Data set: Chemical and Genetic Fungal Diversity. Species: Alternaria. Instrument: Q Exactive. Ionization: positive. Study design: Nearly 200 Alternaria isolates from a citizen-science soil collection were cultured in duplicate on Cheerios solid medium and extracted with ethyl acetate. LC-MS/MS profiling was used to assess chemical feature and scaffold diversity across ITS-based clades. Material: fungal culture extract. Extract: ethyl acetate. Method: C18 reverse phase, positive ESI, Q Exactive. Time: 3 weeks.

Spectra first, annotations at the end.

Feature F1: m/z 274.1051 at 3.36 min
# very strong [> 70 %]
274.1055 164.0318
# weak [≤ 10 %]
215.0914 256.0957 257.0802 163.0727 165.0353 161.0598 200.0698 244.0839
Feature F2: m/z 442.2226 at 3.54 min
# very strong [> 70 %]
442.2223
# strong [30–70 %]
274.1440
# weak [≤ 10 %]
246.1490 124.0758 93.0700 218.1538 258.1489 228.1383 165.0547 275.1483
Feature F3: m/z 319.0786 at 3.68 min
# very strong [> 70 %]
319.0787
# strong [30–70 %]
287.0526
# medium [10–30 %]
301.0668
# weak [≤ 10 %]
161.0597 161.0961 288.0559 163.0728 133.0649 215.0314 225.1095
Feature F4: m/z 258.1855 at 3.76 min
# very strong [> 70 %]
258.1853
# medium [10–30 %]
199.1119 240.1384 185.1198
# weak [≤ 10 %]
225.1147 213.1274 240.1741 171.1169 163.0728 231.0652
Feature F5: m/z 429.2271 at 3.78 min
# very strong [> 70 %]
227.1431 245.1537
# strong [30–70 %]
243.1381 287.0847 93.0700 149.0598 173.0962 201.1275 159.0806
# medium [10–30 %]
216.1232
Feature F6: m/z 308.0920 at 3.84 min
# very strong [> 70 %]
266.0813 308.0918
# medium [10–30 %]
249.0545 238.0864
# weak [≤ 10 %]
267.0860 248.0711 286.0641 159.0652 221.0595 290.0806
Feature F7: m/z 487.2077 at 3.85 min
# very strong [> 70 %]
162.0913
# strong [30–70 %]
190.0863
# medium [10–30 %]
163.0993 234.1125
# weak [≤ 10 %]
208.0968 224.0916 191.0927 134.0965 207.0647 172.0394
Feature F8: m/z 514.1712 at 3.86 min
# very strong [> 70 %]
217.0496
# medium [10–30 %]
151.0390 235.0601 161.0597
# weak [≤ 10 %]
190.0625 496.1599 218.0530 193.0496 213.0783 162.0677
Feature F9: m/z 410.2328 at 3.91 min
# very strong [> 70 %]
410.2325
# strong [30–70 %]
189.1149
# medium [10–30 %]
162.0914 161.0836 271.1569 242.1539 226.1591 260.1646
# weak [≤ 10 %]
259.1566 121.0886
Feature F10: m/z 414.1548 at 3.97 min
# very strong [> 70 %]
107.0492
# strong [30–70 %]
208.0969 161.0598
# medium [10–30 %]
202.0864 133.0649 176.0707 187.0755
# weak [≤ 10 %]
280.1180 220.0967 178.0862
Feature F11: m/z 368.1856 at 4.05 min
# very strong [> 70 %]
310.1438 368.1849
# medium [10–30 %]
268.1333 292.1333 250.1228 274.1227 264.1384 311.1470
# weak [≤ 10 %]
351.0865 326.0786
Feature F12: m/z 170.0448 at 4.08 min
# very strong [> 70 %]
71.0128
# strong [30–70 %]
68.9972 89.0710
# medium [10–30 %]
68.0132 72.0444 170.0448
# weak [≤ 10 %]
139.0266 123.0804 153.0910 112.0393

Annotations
F1 (274.1051): Ion C13H17NNaO4+, likely [M+Na]+ of C13H17NO4; structure open.
Peak assignments: 163.0727 = C8H12NaO2+; 164.0318 = C6H7NNaO3+; 215.0914 = C11H14NNaO2+•; 274.1055 = C13H17NNaO4+ (precursor)
F2 (442.2226): The ion is C25H32NO6+.
Peak assignments: 93.0700 = C7H9+; 124.0758 = C7H10NO+; 165.0547 = C9H9O3+; 218.1538 = C14H20NO+; 228.1383 = C15H18NO+; 246.1490 = C15H20NO2+; 258.1489 = C16H20NO2+; 274.1440 = C16H20NO3+; 442.2223 = C25H32NO6+ (precursor)
F3 (319.0786): Ion C14H16NaO7+, likely [M+Na]+ of C14H16O7; structure open.
Peak assignments: 133.0649 = C9H9O+; 161.0597 = C10H9O2+; 161.0961 = C11H13O+; 163.0728 = C8H12NaO2+; 215.0314 = C10H8NaO4+; 287.0526 = C13H12NaO6+; 319.0787 = C14H16NaO7+ (precursor)
F4 (258.1855): Ion C17H24NO+, likely [M+H]+ of C17H23NO; structure open.
Peak assignments: 171.1169 = C13H15+; 185.1198 = C13H15N+•; 199.1119 = C14H15O+; 213.1274 = C15H17O+; 240.1741 = C17H22N+; 258.1853 = C17H24NO+ (precursor)
Chance of each structure for C17H23NO [M+H]+: 26% Dextrorphan, CN1CCC23CCCCC2C1Cc1ccc(O)cc13; 3% CN1CCC23CCCCC2C1Cc1cc(O)ccc13; 71% none of these
F5 (429.2271): The ion is C25H33O6+.
Peak assignments: 93.0700 = C7H9+; 149.0598 = C9H9O2+; 159.0806 = C11H11O+; 173.0962 = C12H13O+; 201.1275 = C14H17O+; 227.1431 = C16H19O+; 243.1381 = C16H19O2+; 245.1537 = C16H21O2+
F6 (308.0920): Ion C18H14NO4+, likely [M+H]+ of C18H13NO4; structure open.
Peak assignments: 238.0864 = C15H12NO2+; 248.0711 = C16H10NO2+; 249.0545 = C16H9O3+; 266.0813 = C16H12NO3+; 308.0918 = C18H14NO4+ (precursor)
F7 (487.2077): C25H31N2O8+ fits the precursor and fragments; [M+H]+ of C25H30N2O8. Structure not assigned.
Peak assignments: 134.0965 = C9H12N+; 162.0913 = C10H12NO+; 163.0993 = C10H13NO+•; 172.0394 = C10H6NO2+; 190.0863 = C11H12NO2+; 207.0647 = C11H11O4+; 208.0968 = C11H14NO3+; 224.0916 = C11H14NO4+; 234.1125 = C13H16NO3+
F8 (514.1712): The ion is C26H28NO10+.
Peak assignments: 151.0390 = C8H7O3+; 161.0597 = C10H9O2+; 217.0496 = C12H9O4+; 235.0601 = C12H11O5+; 496.1599 = C26H26NO9+
F9 (410.2328): Ion formula probably C25H32NO4+.
Peak assignments: 121.0886 = C8H11N+•; 161.0836 = C10H11NO+•; 162.0914 = C10H12NO+; 189.1149 = C12H15NO+•; 226.1591 = C16H20N+; 242.1539 = C16H20NO+; 259.1566 = C16H21NO2+•; 260.1646 = C16H22NO2+; 271.1569 = C17H21NO2+•; 410.2325 = C25H32NO4+ (precursor)
F10 (414.1548): Ion formula probably C22H24NO7+.
Peak assignments: 107.0492 = C7H7O+; 133.0649 = C9H9O+; 161.0598 = C10H9O2+; 176.0707 = C10H10NO2+; 178.0862 = C10H12NO2+; 187.0755 = C12H11O2+; 202.0864 = C12H12NO2+; 208.0969 = C11H14NO3+; 220.0967 = C12H14NO3+; 280.1180 = C14H18NO5+
F11 (368.1856): The ion is C22H26NO4+.
Peak assignments: 250.1228 = C17H16NO+; 264.1384 = C18H18NO+; 268.1333 = C17H18NO2+; 274.1227 = C19H16NO+; 292.1333 = C19H18NO2+; 310.1438 = C19H20NO3+; 368.1849 = C22H26NO4+ (precursor)
F12 (170.0448): Ion C7H8NO4+, likely [M+H]+ of C7H7NO4; structure open.
Peak assignments: 68.0132 = C3H2NO+; 68.9972 = C3HO2+; 71.0128 = C3H3O2+; 72.0444 = C3H6NO+; 112.0393 = C5H6NO2+; 170.0448 = C7H8NO4+ (precursor)
